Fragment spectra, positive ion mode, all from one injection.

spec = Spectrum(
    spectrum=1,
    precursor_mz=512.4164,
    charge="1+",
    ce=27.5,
    peaks={71.0864: (6, "C5H11+"), 89.0604: (87, "C4H9O2+"), 97.0058: 5, 107.0709: (5, "C4H11O3+"), 133.0863: (100, "C6H13O3+"), 149.1176: (12, "C7H17O3+"), 177.1126: (20, "C8H17O4+"), 239.1493: (4, "C10H23O6+"), 283.1758: (7, "C12H27O7+"), 327.2021: (19, "C14H31O8+")}
)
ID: Ion C26H58NO8+, likely [M+NH4]+ of C26H54O8; structure open. Class: Organooxygen compounds. tR 2.4 min.
Possible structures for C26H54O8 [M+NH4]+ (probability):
  Dodecylheptaglycol, CCCCCCCCCCCCOCCOCCOCCOCCOCCOCCOCCO (0.32)
  CCCCCCCCCCC(C)OCCOCCOCCOCCOCCOCCOCCO (in silico) (0.04)
  other (0.64)

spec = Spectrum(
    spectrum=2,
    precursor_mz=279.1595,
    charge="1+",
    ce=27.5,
    peaks={57.0708: (19, "C4H9+"), 80.9486: 19, 149.0237: (100, "C8H5O3+"), 167.0343: (6, "C8H7O4+"), 191.0707: (15, "C11H11O3+ (loss of C5H12O)"), 209.0812: (20, "C11H13O4+ (loss of C5H10)")}
)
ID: Ion C16H23O4+, likely [M+H]+ of C16H22O4; structure open. Class: Benzene and substituted derivatives. tR 1.6 min.
Possible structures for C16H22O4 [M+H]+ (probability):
  2-O-pentan-2-yl 1-O-propyl benzene-1,2-dicarboxylate, CCCOC(=O)c1ccccc1C(=O)OC(C)CCC (0.06)
  Dibutyl phthalate, CCCCOC(=O)c1ccccc1C(=O)OCCCC (0.04)
  Diisobutyl phthalate, CC(C)COC(=O)c1ccccc1C(=O)OCC(C)C (0.03)
  other (0.87)

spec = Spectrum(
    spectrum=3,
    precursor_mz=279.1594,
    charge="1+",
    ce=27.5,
    peaks={57.0708: (16, "C4H9+"), 80.9486: 10, 149.0237: (100, "C8H5O3+"), 167.0344: (5, "C8H7O4+"), 191.0707: (15, "C11H11O3+ (loss of C5H12O)"), 209.0813: (21, "C11H13O4+ (loss of C5H10)")}
)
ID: Ion C16H23O4+, likely [M+H]+ of C16H22O4; structure open. tR 2.2 min.
Possible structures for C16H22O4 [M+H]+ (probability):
  2-O-pentan-2-yl 1-O-propyl benzene-1,2-dicarboxylate, CCCOC(=O)c1ccccc1C(=O)OC(C)CCC (0.06)
  Dibutyl phthalate, CCCCOC(=O)c1ccccc1C(=O)OCCCC (0.04)
  Diisobutyl phthalate, CC(C)COC(=O)c1ccccc1C(=O)OCC(C)C (0.03)
  other (0.87)

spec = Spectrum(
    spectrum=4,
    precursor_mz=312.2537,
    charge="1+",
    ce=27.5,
    peaks={80.9486: 7, 165.0913: (5, "C10H13O2+"), 211.1333: (100, "C12H19O3+"), 267.1958: (10, "C16H27O3+ (loss of C2H7N)")}
)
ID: Ion C18H34NO3+, likely [M+NH4]+ of C18H30O3; structure open. tR 1.6 min.

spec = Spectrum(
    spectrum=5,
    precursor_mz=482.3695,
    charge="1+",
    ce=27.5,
    peaks={89.0604: (100, "C4H9O2+"), 103.0396: (50, "C4H7O3+"), 131.0707: (22, "C6H11O3+"), 133.0863: (87, "C6H13O3+"), 163.0968: (17, "C7H15O4+"), 175.0970: (15, "C8H15O4+"), 177.1128: (31, "C8H17O4+"), 283.1761: (25, "C12H27O7+"), 297.1544: (23, "C12H25O8+"), 306.8520: 36}
)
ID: Ion C24H52NO8+, likely [M+NH4]+ of C24H48O8; structure open. tR 2.0 min.
Possible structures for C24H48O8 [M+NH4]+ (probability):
  3,6,9,12,15,18-Hexaoxatriacontanoic acid, CCCCCCCCCCCCOCCOCCOCCOCCOCCOCC(=O)O (0.16)
  CCCCCCCCCCCCOC(=O)COCCOCCOCCOCCOCCO (in silico) (0.08)
  other (0.76)

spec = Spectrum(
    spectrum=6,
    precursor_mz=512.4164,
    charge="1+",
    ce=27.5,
    peaks={57.0708: (7, "C4H9+"), 89.0604: (94, "C4H9O2+"), 97.0063: 8, 107.0710: (9, "C4H11O3+"), 133.0863: (100, "C6H13O3+"), 149.1177: (8, "C7H17O3+"), 164.9209: 6, 177.1126: (24, "C8H17O4+"), 283.1759: (6, "C12H27O7+"), 327.2015: (25, "C14H31O8+")}
)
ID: Ion C26H58NO8+, likely [M+NH4]+ of C26H54O8; structure open. Class: Organooxygen compounds. tR 2.1 min.
Possible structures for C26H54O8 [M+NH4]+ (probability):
  Dodecylheptaglycol, CCCCCCCCCCCCOCCOCCOCCOCCOCCOCCOCCO (0.32)
  CCCCCCCCCCC(C)OCCOCCOCCOCCOCCOCCOCCO (in silico) (0.04)
  other (0.64)

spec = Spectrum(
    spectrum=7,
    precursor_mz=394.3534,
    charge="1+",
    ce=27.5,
    peaks={80.9486: 93, 82.9456: 30, 89.0604: 91, 97.0057: 24, 97.0087: 24, 107.0709: (17, "C4H11O3+"), 133.0864: 64, 151.0968: (18, "C6H15O4+"), 177.1128: 31, 195.1232: (100, "C8H19O5+")}
)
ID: Ion C21H48NO5+, likely [M+NH4]+ of C21H44O5; structure open. Class: Organooxygen compounds. tR 1.8 min.
Possible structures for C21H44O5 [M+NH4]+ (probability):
  2-[2-[2-(2-tridecoxyethoxy)ethoxy]ethoxy]ethanol, CCCCCCCCCCCCCOCCOCCOCCOCCO (0.23)
  CCCCCCCCCCCC(C)OCCOCCOCCOCCO (in silico) (0.04)
  other (0.73)

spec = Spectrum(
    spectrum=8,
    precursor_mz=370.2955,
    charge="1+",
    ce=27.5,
    peaks={65.9961: 80, 71.0864: (84, "C5H11+"), 85.1019: (33, "C6H13+"), 89.0604: 45, 121.0652: (72, "C8H9O+"), 133.0864: 31, 164.9211: 43, 165.0915: (84, "C10H13O2+"), 227.1282: (100, "C12H19O4+"), 328.0821: 67}
)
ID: Ion C21H40NO4+, likely [M+NH4]+ of C21H36O4; structure open. tR 2.4 min.
Possible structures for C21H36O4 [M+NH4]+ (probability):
  CCCCCCC(C)(C)c1ccc(OCCOCCOCCO)cc1 (0.30)
  other (0.70)

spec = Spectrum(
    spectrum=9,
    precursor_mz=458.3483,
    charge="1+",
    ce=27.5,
    peaks={71.0864: (45, "C5H11+"), 80.9485: 53, 89.0604: 73, 97.0084: 42, 121.0656: (33, "C8H9O+"), 133.0862: 100, 164.9208: 45, 165.0915: (35, "C10H13O2+"), 209.1179: (35, "C12H17O3+"), 315.1805: (65, "C16H27O6+")}
)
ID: Ion C25H48NO6+, likely [M+NH4]+ of C25H44O6; structure open. tR 2.8 min.
Possible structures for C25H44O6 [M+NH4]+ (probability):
  CCCCCCC(C)(C)c1ccc(OCCOCCOCCOCCOCCO)cc1 (0.21)
  CCCCCCCCCc1ccc(OCCOCCOCCOCCOCCO)cc1 (0.07)
  other (0.72)

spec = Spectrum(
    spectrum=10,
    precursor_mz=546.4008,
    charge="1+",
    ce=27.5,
    peaks={71.0863: (43, "C5H11+"), 89.0604: 93, 97.0073: 40, 121.0652: (40, "C8H9O+"), 133.0862: 100, 165.0915: (38, "C10H13O2+"), 177.1124: 25, 216.9230: 36, 247.2060: (27, "C17H27O+"), 291.2323: (63, "C19H31O2+")}
)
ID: Ion C29H56NO8+, likely [M+NH4]+ of C29H52O8; structure open. Class: Phenol ethers. tR 2.5 min.
Possible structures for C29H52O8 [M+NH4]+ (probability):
  CCCCCCCCCc1ccc(OCCOCCOCCOCCOCCOCCOCCO)cc1 (0.49)
  CCCCCCC(C)(C)c1ccc(OCCOCCOCCOCCOCCOCCOCCO)cc1 (0.06)
  CCC(C)CCC(CC)c1ccc(OCCOCCOCCOCCOCCOCCOCCO)cc1 (0.05)
  CC(C)CCCCCCc1ccc(OCCOCCOCCOCCOCCOCCOCCO)cc1 (0.03)
  other (0.37)

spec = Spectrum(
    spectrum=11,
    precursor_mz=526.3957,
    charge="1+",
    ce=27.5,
    peaks={87.0448: (10, "C4H7O2+"), 89.0604: (72, "C4H9O2+"), 97.0063: 11, 103.0396: (41, "C4H7O3+"), 133.0863: (100, "C6H13O3+"), 147.0655: (8, "C6H11O4+"), 163.0969: (10, "C7H15O4+"), 177.1127: (14, "C8H17O4+"), 227.2012: (12, "C14H27O2+"), 327.2013: (11, "C14H31O8+")}
)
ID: Ion C26H56NO9+, likely [M+NH4]+ of C26H52O9; structure open. tR 2.2 min.
Possible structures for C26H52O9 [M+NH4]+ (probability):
  CCCCCCCCCCCCOCCOCCOCCOCCOCCOCCOCC(=O)O (0.17)
  CCCCCCCCOCCOCCOCCOCCOCCOCCOCC(=O)OC(C)(C)C (0.06)
  CCCCCCCCCCCCOC(=O)COCCOCCOCCOCCOCCOCCO (in silico) (0.04)
  other (0.73)

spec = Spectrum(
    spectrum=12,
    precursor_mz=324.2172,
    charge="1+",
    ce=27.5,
    peaks={57.0707: (13, "C4H9+"), 80.9485: 14, 82.9457: 5, 97.0063: 8, 101.0604: (6, "C5H9O2+"), 149.0236: (100, "C8H5O3+"), 167.0341: (6, "C8H7O4+"), 191.0705: 11, 205.0861: 8, 209.0811: (20, "C11H13O4+")}
)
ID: Ion C18H30NO4+, likely [M+NH4]+ of C18H26O4; structure open. Class: Benzene and substituted derivatives. tR 2.0 min.

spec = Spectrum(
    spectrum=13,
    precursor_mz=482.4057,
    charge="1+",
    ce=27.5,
    peaks={80.9485: 11, 89.0604: 88, 97.0071: 25, 133.0863: 100, 149.1176: (13, "C7H17O3+"), 177.1124: 24, 220.9347: 15, 227.2011: (33, "C14H27O2+"), 283.1756: (32, "C12H27O7+"), 306.8525: 39}
)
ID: Ion C25H56NO7+, likely [M+NH4]+ of C25H52O7; structure open. tR 2.4 min.
Possible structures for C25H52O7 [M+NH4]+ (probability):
  CCCCCCCCCCCCCOCCOCCOCCOCCOCCOCCO (0.29)
  CC(C)CCCCCCCCCCOCCOCCOCCOCCOCCOCCO (0.04)
  CCCCCCCCCCCC(C)OCCOCCOCCOCCOCCOCCO (in silico) (0.04)
  other (0.63)

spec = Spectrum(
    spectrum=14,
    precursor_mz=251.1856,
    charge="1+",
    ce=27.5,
    peaks={57.0343: (10, "C3H5O+"), 59.0500: (100, "C3H7O+"), 89.0603: (9, "C4H9O2+"), 95.0497: (7, "C6H7O+"), 98.9848: 49, 101.0967: (35, "C6H13O+"), 117.0915: (22, "C6H13O2+"), 153.0701: 13, 159.0420: 14, 233.0362: 7}
)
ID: Ion C12H27O5+, likely [M+H]+ of C12H26O5; structure open. Class: Organooxygen compounds. tR 2.3 min.
Possible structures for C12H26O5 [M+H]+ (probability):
  Tetrapropylene glycol, CC(O)COC(C)COC(C)COC(C)CO (0.31)
  1-[2-[2-(2-hydroxypropoxy)propoxy]propoxy]propan-2-ol, CC(O)COCC(C)OCC(C)OCC(C)O (0.06)
  3-[3-[3-(3-hydroxypropoxy)propoxy]propoxy]propan-1-ol, OCCCOCCCOCCCOCCCO (0.05)
  CC(O)COC(C)COCC(C)OCC(C)O (0.03)
  other (0.55)

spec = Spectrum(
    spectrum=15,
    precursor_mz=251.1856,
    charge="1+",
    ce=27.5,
    peaks={57.0344: (7, "C3H5O+"), 59.0501: (100, "C3H7O+"), 89.0604: (7, "C4H9O2+"), 95.0499: (7, "C6H7O+"), 98.9848: 46, 101.0968: (24, "C6H13O+"), 117.0915: (23, "C6H13O2+"), 153.0701: 14, 159.0422: 13, 233.0366: 12}
)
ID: Ion C12H27O5+, likely [M+H]+ of C12H26O5; structure open. tR 2.1 min.
Possible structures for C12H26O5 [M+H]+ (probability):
  Tetrapropylene glycol, CC(O)COC(C)COC(C)COC(C)CO (0.31)
  1-[2-[2-(2-hydroxypropoxy)propoxy]propoxy]propan-2-ol, CC(O)COCC(C)OCC(C)OCC(C)O (0.06)
  3-[3-[3-(3-hydroxypropoxy)propoxy]propoxy]propan-1-ol, OCCCOCCCOCCCOCCCO (0.05)
  CC(O)COC(C)COCC(C)OCC(C)O (0.03)
  other (0.55)

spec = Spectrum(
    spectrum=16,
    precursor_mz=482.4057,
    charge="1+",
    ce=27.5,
    peaks={80.9486: 17, 89.0604: 100, 90.9773: 16, 133.0863: 87, 149.1175: (19, "C7H17O3+"), 164.9213: 13, 177.1126: 18, 220.9348: 15, 283.1758: (42, "C12H27O7+"), 306.8528: 34}
)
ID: Ion C25H56NO7+, likely [M+NH4]+ of C25H52O7; structure open. tR 2.5 min.
Possible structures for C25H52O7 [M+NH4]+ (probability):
  CCCCCCCCCCCCCOCCOCCOCCOCCOCCOCCO (0.29)
  CC(C)CCCCCCCCCCOCCOCCOCCOCCOCCOCCO (0.04)
  CCCCCCCCCCCC(C)OCCOCCOCCOCCOCCOCCO (in silico) (0.04)
  other (0.63)

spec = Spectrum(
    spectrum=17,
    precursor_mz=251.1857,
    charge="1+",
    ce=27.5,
    peaks={57.0344: (7, "C3H5O+"), 59.0500: (100, "C3H7O+"), 89.0603: (9, "C4H9O2+"), 95.0498: (7, "C6H7O+"), 98.9848: 43, 101.0967: (38, "C6H13O+"), 117.0915: (18, "C6H13O2+"), 153.0703: 20, 159.0419: 13, 233.0367: 10}
)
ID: Ion C12H27O5+, likely [M+H]+ of C12H26O5; structure open. Class: Organooxygen compounds. tR 2.8 min.
Possible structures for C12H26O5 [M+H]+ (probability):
  Tetrapropylene glycol, CC(O)COC(C)COC(C)COC(C)CO (0.31)
  1-[2-[2-(2-hydroxypropoxy)propoxy]propoxy]propan-2-ol, CC(O)COCC(C)OCC(C)OCC(C)O (0.06)
  3-[3-[3-(3-hydroxypropoxy)propoxy]propoxy]propan-1-ol, OCCCOCCCOCCCOCCCO (0.05)
  CC(O)COC(C)COCC(C)OCC(C)O (0.03)
  other (0.55)

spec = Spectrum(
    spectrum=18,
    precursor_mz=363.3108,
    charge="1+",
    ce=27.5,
    peaks={57.0708: (17, "C4H9+"), 89.0604: 100, 90.9773: 82, 107.0708: (21, "C4H11O3+"), 133.0863: 52, 158.9643: 44, 164.9211: 18, 177.1125: 11, 195.1232: (61, "C8H19O5+"), 251.0474: 42}
)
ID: Ion C20H43O5+, likely [M+H]+ of C20H42O5; structure open. tR 2.4 min.
Possible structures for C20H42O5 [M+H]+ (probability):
  3,6,9,12-Tetraoxatetracosan-1-ol, CCCCCCCCCCCCOCCOCCOCCOCCO (0.30)
  2-[2-[2-[2-(3-methylundecoxy)ethoxy]ethoxy]ethoxy]ethanol, CCCCCCCCC(C)CCOCCOCCOCCOCCO (0.03)
  2-[2-[2-(2-dodecan-2-yloxyethoxy)ethoxy]ethoxy]ethanol, CCCCCCCCCCC(C)OCCOCCOCCOCCO (0.03)
  other (0.64)

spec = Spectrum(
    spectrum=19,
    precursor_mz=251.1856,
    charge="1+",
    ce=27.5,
    peaks={57.0343: (7, "C3H5O+"), 59.0500: (100, "C3H7O+"), 89.0604: (10, "C4H9O2+"), 97.0072: 18, 98.9848: 47, 101.0967: (26, "C6H13O+"), 117.0915: (20, "C6H13O2+"), 153.0703: 15, 159.0421: 12, 233.0364: 9}
)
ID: Ion C12H27O5+, likely [M+H]+ of C12H26O5; structure open. Class: Organooxygen compounds. tR 2.7 min.
Possible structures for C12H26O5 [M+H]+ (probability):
  Tetrapropylene glycol, CC(O)COC(C)COC(C)COC(C)CO (0.31)
  1-[2-[2-(2-hydroxypropoxy)propoxy]propoxy]propan-2-ol, CC(O)COCC(C)OCC(C)OCC(C)O (0.06)
  3-[3-[3-(3-hydroxypropoxy)propoxy]propoxy]propan-1-ol, OCCCOCCCOCCCOCCCO (0.05)
  CC(O)COC(C)COCC(C)OCC(C)O (0.03)
  other (0.55)

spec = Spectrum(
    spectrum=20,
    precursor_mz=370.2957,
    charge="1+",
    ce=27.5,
    peaks={57.0707: (21, "C4H9+"), 71.0863: (66, "C5H11+"), 85.1019: (45, "C6H13+"), 89.0604: 47, 121.0653: (68, "C8H9O+"), 133.0863: 41, 164.9208: 39, 165.0914: (94, "C10H13O2+"), 227.1281: (100, "C12H19O4+"), 328.0822: 60}
)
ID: Ion C21H40NO4+, likely [M+NH4]+ of C21H36O4; structure open. tR 2.8 min.
Possible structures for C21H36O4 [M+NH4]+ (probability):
  CCCCCCC(C)(C)c1ccc(OCCOCCOCCO)cc1 (0.30)
  other (0.70)

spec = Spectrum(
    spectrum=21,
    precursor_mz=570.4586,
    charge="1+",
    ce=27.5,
    peaks={71.0862: (8, "C5H11+"), 87.0448: (8, "C4H7O2+"), 89.0604: (100, "C4H9O2+"), 97.0066: 19, 107.0706: (12, "C4H11O3+"), 133.0863: (94, "C6H13O3+"), 149.1176: (14, "C7H17O3+"), 177.1126: (29, "C8H17O4+"), 306.8530: 13, 359.2578: 8}
)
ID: Ion C29H64NO9+, likely [M+NH4]+ of C29H60O9; structure open. Class: Organooxygen compounds. tR 2.9 min.
Possible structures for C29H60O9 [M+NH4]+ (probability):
  CCCCCCCCCCCCCOCCOCCOCCOCCOCCOCCOCCOCCO (0.18)
  CCCCCCCCCCCC(C)OCCOCCOCCOCCOCCOCCOCCOCCO (0.10)
  CCCCCCCCCCOCCOCCOCCOCCOCCOCCOCCOCCOC(C)C (0.05)
  CC(C)CCCCCCCCCCOCCOCCOCCOCCOCCOCCOCCOCCO (0.03)
  other (0.64)

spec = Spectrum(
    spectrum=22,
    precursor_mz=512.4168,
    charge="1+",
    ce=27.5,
    peaks={57.0708: (12, "C4H9+"), 71.0863: (16, "C5H11+"), 85.1019: (9, "C6H13+"), 87.0447: (9, "C4H7O2+"), 89.0604: (100, "C4H9O2+"), 97.0064: 17, 133.0862: (75, "C6H13O3+"), 149.1177: 12, 177.1126: (27, "C8H17O4+"), 327.2018: (14, "C14H31O8+")}
)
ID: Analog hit: Polidocanol | CCCCCCCCCCCCOCCOCCOCCOCCOCCOCCOCCOCCOCCO | [M+NH4]+ | delta -88.0524 | -C4H8O2. (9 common, 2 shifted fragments) Likely C26H54O8, observed as [M+NH4]+. The formula is firmer than the structure. tR 2.8 min.

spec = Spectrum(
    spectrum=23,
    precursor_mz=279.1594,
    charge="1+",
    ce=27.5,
    peaks={57.0708: (19, "C4H9+"), 80.9486: 10, 149.0237: (100, "C8H5O3+"), 167.0344: (5, "C8H7O4+"), 191.0708: (14, "C11H11O3+ (loss of C5H12O)"), 209.0812: (18, "C11H13O4+ (loss of C5H10)")}
)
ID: Ion C16H23O4+, likely [M+H]+ of C16H22O4; structure open. tR 2.7 min.
Possible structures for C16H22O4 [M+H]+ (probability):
  2-O-pentan-2-yl 1-O-propyl benzene-1,2-dicarboxylate, CCCOC(=O)c1ccccc1C(=O)OC(C)CCC (0.06)
  Dibutyl phthalate, CCCCOC(=O)c1ccccc1C(=O)OCCCC (0.04)
  Diisobutyl phthalate, CC(C)COC(=O)c1ccccc1C(=O)OCC(C)C (0.03)
  other (0.87)

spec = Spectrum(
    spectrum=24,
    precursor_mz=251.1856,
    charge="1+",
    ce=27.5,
    peaks={59.0500: (100, "C3H7O+"), 89.0603: (11, "C4H9O2+"), 98.9848: 44, 101.0967: (35, "C6H13O+"), 117.0914: (19, "C6H13O2+"), 153.0701: 12, 159.0420: 15, 195.1150: 22, 223.1461: 11, 233.0365: 12}
)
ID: Ion C12H27O5+, likely [M+H]+ of C12H26O5; structure open. Class: Organooxygen compounds. tR 2.0 min.
Possible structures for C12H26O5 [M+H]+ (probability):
  Tetrapropylene glycol, CC(O)COC(C)COC(C)COC(C)CO (0.31)
  1-[2-[2-(2-hydroxypropoxy)propoxy]propoxy]propan-2-ol, CC(O)COCC(C)OCC(C)OCC(C)O (0.06)
  3-[3-[3-(3-hydroxypropoxy)propoxy]propoxy]propan-1-ol, OCCCOCCCOCCCOCCCO (0.05)
  CC(O)COC(C)COCC(C)OCC(C)O (0.03)
  other (0.55)

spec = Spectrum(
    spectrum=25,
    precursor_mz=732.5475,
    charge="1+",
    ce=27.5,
    peaks={66.0345: 32, 87.0447: (10, "C4H7O2+"), 87.0812: (5, "C5H11O+"), 89.0604: (100, "C4H9O2+"), 97.0075: 12, 107.0708: (6, "C4H11O3+"), 131.0707: (6, "C6H11O3+"), 133.0862: (90, "C6H13O3+"), 149.1176: (15, "C7H17O3+"), 177.1126: (23, "C8H17O4+")}
)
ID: Ion formula C36H78NO13+; adduct and structure open. tR 1.9 min.

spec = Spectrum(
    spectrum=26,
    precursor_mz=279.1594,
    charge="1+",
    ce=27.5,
    peaks={57.0708: (19, "C4H9+"), 65.8941: 5, 80.9486: 12, 149.0237: (100, "C8H5O3+"), 167.0341: (5, "C8H7O4+"), 191.0707: (16, "C11H11O3+ (loss of C5H12O)"), 209.0812: (22, "C11H13O4+ (loss of C5H10)")}
)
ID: Ion C16H23O4+, likely [M+H]+ of C16H22O4; structure open. Class: Benzene and substituted derivatives. tR 2.5 min.
Possible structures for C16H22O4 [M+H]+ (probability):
  2-O-pentan-2-yl 1-O-propyl benzene-1,2-dicarboxylate, CCCOC(=O)c1ccccc1C(=O)OC(C)CCC (0.06)
  Dibutyl phthalate, CCCCOC(=O)c1ccccc1C(=O)OCCCC (0.04)
  Diisobutyl phthalate, CC(C)COC(=O)c1ccccc1C(=O)OCC(C)C (0.03)
  other (0.87)

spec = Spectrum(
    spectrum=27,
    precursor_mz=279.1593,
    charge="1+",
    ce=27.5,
    peaks={57.0708: (19, "C4H9+"), 65.9096: 5, 80.9486: 17, 149.0237: (100, "C8H5O3+"), 167.0345: (4, "C8H7O4+"), 191.0708: (15, "C11H11O3+ (loss of C5H12O)"), 209.0813: (18, "C11H13O4+ (loss of C5H10)")}
)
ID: Ion C16H23O4+, likely [M+H]+ of C16H22O4; structure open. tR 2.3 min.
Possible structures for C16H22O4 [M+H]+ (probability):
  2-O-pentan-2-yl 1-O-propyl benzene-1,2-dicarboxylate, CCCOC(=O)c1ccccc1C(=O)OC(C)CCC (0.05)
  Dibutyl phthalate, CCCCOC(=O)c1ccccc1C(=O)OCCCC (0.04)
  Diisobutyl phthalate, CC(C)COC(=O)c1ccccc1C(=O)OCC(C)C (0.03)
  other (0.88)

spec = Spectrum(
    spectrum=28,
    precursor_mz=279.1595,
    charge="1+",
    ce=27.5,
    peaks={57.0708: (31, "C4H9+"), 80.9486: 4, 149.0237: (100, "C8H5O3+"), 167.0342: (6, "C8H7O4+"), 191.0706: (15, "C11H11O3+ (loss of C5H12O)"), 209.0812: (18, "C11H13O4+ (loss of C5H10)")}
)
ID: Ion C16H23O4+, likely [M+H]+ of C16H22O4; structure open. Class: Benzene and substituted derivatives. tR 1.8 min.
Possible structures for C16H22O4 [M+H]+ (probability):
  2-O-pentan-2-yl 1-O-propyl benzene-1,2-dicarboxylate, CCCOC(=O)c1ccccc1C(=O)OC(C)CCC (0.06)
  Dibutyl phthalate, CCCCOC(=O)c1ccccc1C(=O)OCCCC (0.04)
  Diisobutyl phthalate, CC(C)COC(=O)c1ccccc1C(=O)OCC(C)C (0.03)
  other (0.87)

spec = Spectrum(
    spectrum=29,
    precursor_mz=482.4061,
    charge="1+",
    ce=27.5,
    peaks={80.9485: 14, 89.0604: 100, 90.9773: 13, 97.0074: 34, 133.0863: 85, 149.1179: (16, "C7H17O3+"), 177.1125: 18, 195.1238: (12, "C8H19O5+"), 283.1756: (28, "C12H27O7+"), 306.8524: 84}
)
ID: Ion C25H56NO7+, likely [M+NH4]+ of C25H52O7; structure open. tR 1.6 min.
Possible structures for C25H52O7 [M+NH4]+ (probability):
  CCCCCCCCCCCCCOCCOCCOCCOCCOCCOCCO (0.29)
  CC(C)CCCCCCCCCCOCCOCCOCCOCCOCCOCCO (0.04)
  CCCCCCCCCCCC(C)OCCOCCOCCOCCOCCOCCO (in silico) (0.04)
  other (0.63)

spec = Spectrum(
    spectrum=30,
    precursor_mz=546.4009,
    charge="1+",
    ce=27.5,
    peaks={71.0863: (41, "C5H11+"), 85.1019: (24, "C6H13+"), 89.0604: 100, 121.0653: (28, "C8H9O+"), 133.0863: 100, 165.0915: (24, "C10H13O2+"), 177.1127: 21, 216.9227: 33, 247.2060: (18, "C17H27O+"), 291.2322: (41, "C19H31O2+")}
)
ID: Ion C29H56NO8+, likely [M+NH4]+ of C29H52O8; structure open. tR 2.2 min.
Possible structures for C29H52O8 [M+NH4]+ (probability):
  CCCCCCCCCc1ccc(OCCOCCOCCOCCOCCOCCOCCO)cc1 (0.49)
  CCCCCCC(C)(C)c1ccc(OCCOCCOCCOCCOCCOCCOCCO)cc1 (0.06)
  CCC(C)CCC(CC)c1ccc(OCCOCCOCCOCCOCCOCCOCCO)cc1 (0.05)
  CC(C)CCCCCCc1ccc(OCCOCCOCCOCCOCCOCCOCCO)cc1 (0.03)
  other (0.37)

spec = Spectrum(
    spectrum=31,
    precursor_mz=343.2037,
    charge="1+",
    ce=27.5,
    peaks={57.0708: (12, "C4H9+"), 80.9486: 22, 175.0159: (42, "C6H8O4P+"), 203.0472: (38, "C8H12O4P+"), 231.0785: (45, "C10H16O4P+"), 235.0733: 8, 259.1099: (75, "C12H20O4P+ (loss of C6H12)"), 287.1412: (100, "C14H24O4P+ (loss of C4H8)"), 291.1358: 8, 319.1675: 13}
)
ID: Ion C18H32O4P+, likely [M+H]+ of C18H31O4P; structure open. tR 2.8 min.
Possible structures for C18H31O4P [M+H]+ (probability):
  (2,4-ditert-butylphenyl) diethyl phosphate, CCOP(=O)(OCC)Oc1ccc(C(C)(C)C)cc1C(C)(C)C (0.33)
  2,6-ditert-butyl-4-diethoxyphosphorylphenol, CCOP(=O)(OCC)c1cc(C(C)(C)C)c(O)c(C(C)(C)C)c1 (0.13)
  other (0.54)

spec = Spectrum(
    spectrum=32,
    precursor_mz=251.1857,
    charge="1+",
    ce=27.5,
    peaks={59.0500: (100, "C3H7O+"), 66.0984: 28, 89.0604: (15, "C4H9O2+"), 95.0497: (8, "C6H7O+"), 98.9848: 37, 101.0967: (23, "C6H13O+"), 117.0915: (19, "C6H13O2+"), 153.0702: 11, 159.0420: 11, 233.0363: 8}
)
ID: Ion C12H27O5+, likely [M+H]+ of C12H26O5; structure open. tR 1.6 min.
Possible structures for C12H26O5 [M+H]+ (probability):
  Tetrapropylene glycol, CC(O)COC(C)COC(C)COC(C)CO (0.31)
  1-[2-[2-(2-hydroxypropoxy)propoxy]propoxy]propan-2-ol, CC(O)COCC(C)OCC(C)OCC(C)O (0.06)
  3-[3-[3-(3-hydroxypropoxy)propoxy]propoxy]propan-1-ol, OCCCOCCCOCCCOCCCO (0.05)
  CC(O)COC(C)COCC(C)OCC(C)O (0.03)
  other (0.55)

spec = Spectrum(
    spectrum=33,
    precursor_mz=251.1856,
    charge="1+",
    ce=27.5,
    peaks={57.0343: (9, "C3H5O+"), 59.0500: (100, "C3H7O+"), 89.0604: (13, "C4H9O2+"), 97.0073: 17, 98.9847: 45, 101.0967: (31, "C6H13O+"), 117.0914: (21, "C6H13O2+"), 153.0703: 16, 159.0420: 9, 233.0366: 10}
)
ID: Ion C12H27O5+, likely [M+H]+ of C12H26O5; structure open. tR 2.5 min.
Possible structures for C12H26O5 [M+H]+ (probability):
  Tetrapropylene glycol, CC(O)COC(C)COC(C)COC(C)CO (0.31)
  1-[2-[2-(2-hydroxypropoxy)propoxy]propoxy]propan-2-ol, CC(O)COCC(C)OCC(C)OCC(C)O (0.06)
  3-[3-[3-(3-hydroxypropoxy)propoxy]propoxy]propan-1-ol, OCCCOCCCOCCCOCCCO (0.05)
  CC(O)COC(C)COCC(C)OCC(C)O (0.03)
  other (0.55)

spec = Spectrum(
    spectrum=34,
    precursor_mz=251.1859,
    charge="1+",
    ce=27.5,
    peaks={57.0343: (9, "C3H5O+"), 59.0501: (100, "C3H7O+"), 83.0862: (9, "C6H11+"), 89.0603: (10, "C4H9O2+"), 98.9848: 40, 101.0967: (31, "C6H13O+"), 117.0914: (17, "C6H13O2+"), 153.0701: 10, 159.0421: 9, 233.0369: 8}
)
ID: Ion C12H27O5+, likely [M+H]+ of C12H26O5; structure open. Class: Organooxygen compounds. tR 1.8 min.
Possible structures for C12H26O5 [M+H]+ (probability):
  Tetrapropylene glycol, CC(O)COC(C)COC(C)COC(C)CO (0.31)
  1-[2-[2-(2-hydroxypropoxy)propoxy]propoxy]propan-2-ol, CC(O)COCC(C)OCC(C)OCC(C)O (0.06)
  3-[3-[3-(3-hydroxypropoxy)propoxy]propoxy]propan-1-ol, OCCCOCCCOCCCOCCCO (0.05)
  CC(O)COC(C)COCC(C)OCC(C)O (0.03)
  other (0.55)

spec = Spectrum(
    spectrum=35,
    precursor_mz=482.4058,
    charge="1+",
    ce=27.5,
    peaks={80.9486: 18, 89.0605: 100, 90.9773: 19, 97.0076: 23, 133.0863: 76, 164.9209: 15, 177.1125: 32, 220.9348: 14, 283.1758: (26, "C12H27O7+"), 306.8521: 55}
)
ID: Ion C25H56NO7+, likely [M+NH4]+ of C25H52O7; structure open. tR 1.8 min.
Possible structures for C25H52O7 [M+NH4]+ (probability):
  CCCCCCCCCCCCCOCCOCCOCCOCCOCCOCCO (0.29)
  CC(C)CCCCCCCCCCOCCOCCOCCOCCOCCOCCO (0.04)
  CCCCCCCCCCCC(C)OCCOCCOCCOCCOCCOCCO (in silico) (0.04)
  other (0.63)

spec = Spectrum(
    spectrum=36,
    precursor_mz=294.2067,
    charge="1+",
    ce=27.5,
    peaks={57.0708: (23, "C4H9+"), 157.0499: 6, 161.0964: (27, "C11H13O+"), 165.0550: (9, "C9H9O3+"), 175.1123: (6, "C12H15O+"), 203.1071: 50, 221.1176: (100, "C13H17O3+ (loss of C4H11N)"), 281.1751: 20}
)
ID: Ion formula C17H28NO3+; adduct and structure open. tR 1.6 min.

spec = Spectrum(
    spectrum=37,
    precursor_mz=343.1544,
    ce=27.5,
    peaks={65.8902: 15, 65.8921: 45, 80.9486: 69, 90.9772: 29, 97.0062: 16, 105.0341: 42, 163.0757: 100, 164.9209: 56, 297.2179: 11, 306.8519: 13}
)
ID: No annotation. tR 1.6 min.

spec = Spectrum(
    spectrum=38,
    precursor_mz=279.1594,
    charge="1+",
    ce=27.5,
    peaks={57.0708: (10, "C4H9+"), 149.0237: (100, "C8H5O3+"), 191.0706: (10, "C11H11O3+ (loss of C5H12O)"), 209.0813: (13, "C11H13O4+ (loss of C5H10)")}
)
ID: Ion C16H23O4+, likely [M+H]+ of C16H22O4; structure open. tR 2.0 min.
Possible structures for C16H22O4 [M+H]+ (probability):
  2-O-pentan-2-yl 1-O-propyl benzene-1,2-dicarboxylate, CCCOC(=O)c1ccccc1C(=O)OC(C)CCC (0.06)
  Dibutyl phthalate, CCCCOC(=O)c1ccccc1C(=O)OCCCC (0.04)
  Diisobutyl phthalate, CC(C)COC(=O)c1ccccc1C(=O)OCC(C)C (0.03)
  other (0.87)

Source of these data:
MS platform: Thermo Q Exactive Orbitrap
Study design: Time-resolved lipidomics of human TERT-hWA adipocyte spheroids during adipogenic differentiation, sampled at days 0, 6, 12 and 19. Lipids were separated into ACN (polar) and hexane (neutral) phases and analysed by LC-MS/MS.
Run type: blank
Method: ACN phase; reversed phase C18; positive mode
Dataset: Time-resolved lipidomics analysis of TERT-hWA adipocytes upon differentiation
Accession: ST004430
